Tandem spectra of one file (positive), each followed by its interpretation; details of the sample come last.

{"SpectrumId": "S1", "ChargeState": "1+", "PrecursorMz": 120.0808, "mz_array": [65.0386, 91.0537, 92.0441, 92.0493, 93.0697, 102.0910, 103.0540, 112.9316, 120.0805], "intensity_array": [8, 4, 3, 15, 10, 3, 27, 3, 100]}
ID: Fragments: 103.0540 C8H7+, 93.0697 C7H9+, 92.0493 C6H6N+, 65.0386 C5H5+. The ion is C8H10N+. RT 278 s.

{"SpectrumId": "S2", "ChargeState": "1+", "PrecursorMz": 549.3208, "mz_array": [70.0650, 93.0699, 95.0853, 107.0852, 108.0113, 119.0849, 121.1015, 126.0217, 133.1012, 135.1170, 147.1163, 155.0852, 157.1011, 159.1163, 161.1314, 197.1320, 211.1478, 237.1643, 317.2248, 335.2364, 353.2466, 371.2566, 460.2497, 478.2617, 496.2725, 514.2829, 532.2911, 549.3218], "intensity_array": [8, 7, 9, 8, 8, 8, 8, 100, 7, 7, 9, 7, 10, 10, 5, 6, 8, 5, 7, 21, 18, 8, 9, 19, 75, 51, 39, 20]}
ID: Peaks explained: 514.2829 C26H44NO7S+, 496.2725 C26H42NO6S+, 126.0217 C2H8NO3S+. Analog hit: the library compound | CC(CCC(=O)O)C1CCC2C3C(O)CC4CC(NCCS(=O)(=O)O)CCC4(C)C3CC(O)C12C | [M+NH4]+ | delta +15.9949 | +O. So [M+NH4]+ of C26H45NO8S. The formula is firmer than the structure. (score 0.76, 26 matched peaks). RT 280 s.

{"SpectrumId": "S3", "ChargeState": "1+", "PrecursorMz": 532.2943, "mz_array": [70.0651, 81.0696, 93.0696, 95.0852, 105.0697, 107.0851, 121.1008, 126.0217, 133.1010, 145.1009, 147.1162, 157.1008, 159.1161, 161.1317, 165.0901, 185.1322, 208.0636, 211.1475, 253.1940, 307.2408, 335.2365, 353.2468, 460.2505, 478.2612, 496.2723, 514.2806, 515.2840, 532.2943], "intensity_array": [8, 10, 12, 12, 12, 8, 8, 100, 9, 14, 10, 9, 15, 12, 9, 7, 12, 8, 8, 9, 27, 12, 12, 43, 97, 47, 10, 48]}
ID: The ion is C26H46NO8S+. Likely class: Steroids and steroid derivatives. RT 280 s.

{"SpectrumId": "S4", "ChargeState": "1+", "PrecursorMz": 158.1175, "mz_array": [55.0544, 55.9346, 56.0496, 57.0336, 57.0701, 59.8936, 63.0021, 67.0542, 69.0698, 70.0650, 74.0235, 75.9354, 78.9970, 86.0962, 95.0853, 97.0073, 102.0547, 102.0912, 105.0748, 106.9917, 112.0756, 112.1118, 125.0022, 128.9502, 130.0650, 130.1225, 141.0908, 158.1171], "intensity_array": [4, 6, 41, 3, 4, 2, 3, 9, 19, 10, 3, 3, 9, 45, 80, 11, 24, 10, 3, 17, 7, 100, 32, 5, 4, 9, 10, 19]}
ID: The ion is C8H16NO2+. RT 280 s.
Structure candidates for C8H15NO2 [M+H]+, most likely first: 2-aminooct-4-enoic acid, CCCC=CCC(N)C(=O)O: 13%; 2-amino-6-methylhept-5-enoic acid, CC(C)=CCCC(N)C(=O)O: 3%; something else: 84%

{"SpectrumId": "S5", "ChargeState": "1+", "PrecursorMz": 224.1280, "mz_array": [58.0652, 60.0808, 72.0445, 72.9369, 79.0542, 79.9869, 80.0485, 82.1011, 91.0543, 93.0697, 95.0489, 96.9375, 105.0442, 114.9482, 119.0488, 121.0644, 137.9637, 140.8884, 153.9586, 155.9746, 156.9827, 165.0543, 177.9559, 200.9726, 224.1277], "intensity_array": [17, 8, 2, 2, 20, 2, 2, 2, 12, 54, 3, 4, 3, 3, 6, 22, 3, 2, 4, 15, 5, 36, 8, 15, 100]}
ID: Main product ions: 165.0543 C9H9O3+, 121.0644 C8H9O+, 93.0697 C7H9+. The ion is C12H18NO3+. RT 282 s.

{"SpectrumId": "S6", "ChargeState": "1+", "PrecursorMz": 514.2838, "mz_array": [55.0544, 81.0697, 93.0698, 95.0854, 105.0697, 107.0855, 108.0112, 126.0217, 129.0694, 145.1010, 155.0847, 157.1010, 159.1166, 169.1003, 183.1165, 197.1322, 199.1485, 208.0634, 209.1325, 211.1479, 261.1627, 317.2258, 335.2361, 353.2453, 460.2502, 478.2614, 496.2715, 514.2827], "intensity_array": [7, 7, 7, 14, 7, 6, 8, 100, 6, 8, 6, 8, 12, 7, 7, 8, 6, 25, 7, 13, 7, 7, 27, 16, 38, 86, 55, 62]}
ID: Fragment formulas: 496.2715 C26H42NO6S+, 478.2614 C26H40NO5S+, 335.2361 C24H31O+, 126.0217 C2H8NO3S+. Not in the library, but it fragments like Taurodeoxycholic acid (CC(CCC(=O)NCCS(=O)(=O)O)C1CCC2C3CCC4CC(O)CCC4(C)C3CC(O)C12C) offset by +13.9793 = +O -H2. That gives C26H43NO7S ([M+H]+). Treat the relationship as a lead only. Co-elutes with S2, which gives this ion as a fragment: possibly formed in the source. RT 282 s.

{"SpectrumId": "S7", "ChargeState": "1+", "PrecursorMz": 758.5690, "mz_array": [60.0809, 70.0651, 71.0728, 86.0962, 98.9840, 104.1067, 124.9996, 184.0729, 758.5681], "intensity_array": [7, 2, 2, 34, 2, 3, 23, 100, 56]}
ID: [M+H]+ of PC 34:2, C42H80NO8P (rule-based lipid annotation). RT 282 s.

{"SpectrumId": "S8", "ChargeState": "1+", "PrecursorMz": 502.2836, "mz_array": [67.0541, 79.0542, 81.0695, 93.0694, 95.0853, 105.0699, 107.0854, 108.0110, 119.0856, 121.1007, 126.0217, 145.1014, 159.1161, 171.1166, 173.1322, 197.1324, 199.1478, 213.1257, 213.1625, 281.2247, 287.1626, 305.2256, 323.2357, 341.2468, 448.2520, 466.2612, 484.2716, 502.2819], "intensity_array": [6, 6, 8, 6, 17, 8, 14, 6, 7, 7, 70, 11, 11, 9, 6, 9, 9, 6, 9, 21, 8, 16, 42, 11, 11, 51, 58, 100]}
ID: Fragments: 484.2716 C25H42NO6S+, 466.2612 C25H40NO5S+, 323.2357 C23H31O+, 305.2256 C23H29+, 126.0217 C2H8NO3S+, 95.0853 C7H11+. Likely formula C25H43NO7S ([M+H]+, ion C25H44NO7S+). Likely class: Steroids and steroid derivatives. RT 287 s.
Structure candidates for C25H43NO7S [M+H]+, most likely first: CC(CC(=O)NCCS(=O)(=O)O)C1CCC2C3C(O)C(O)C4CC(O)CCC4(C)C3CCC12C (in silico): 12%; CC(CC(=O)NCCS(=O)(=O)O)C1CCC2C3C(O)CC4CC(O)CCC4(C)C3CC(O)C12C: 6%; something else: 82%

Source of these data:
Species: Mus musculus
Instrument: Q Exactive
Dataset: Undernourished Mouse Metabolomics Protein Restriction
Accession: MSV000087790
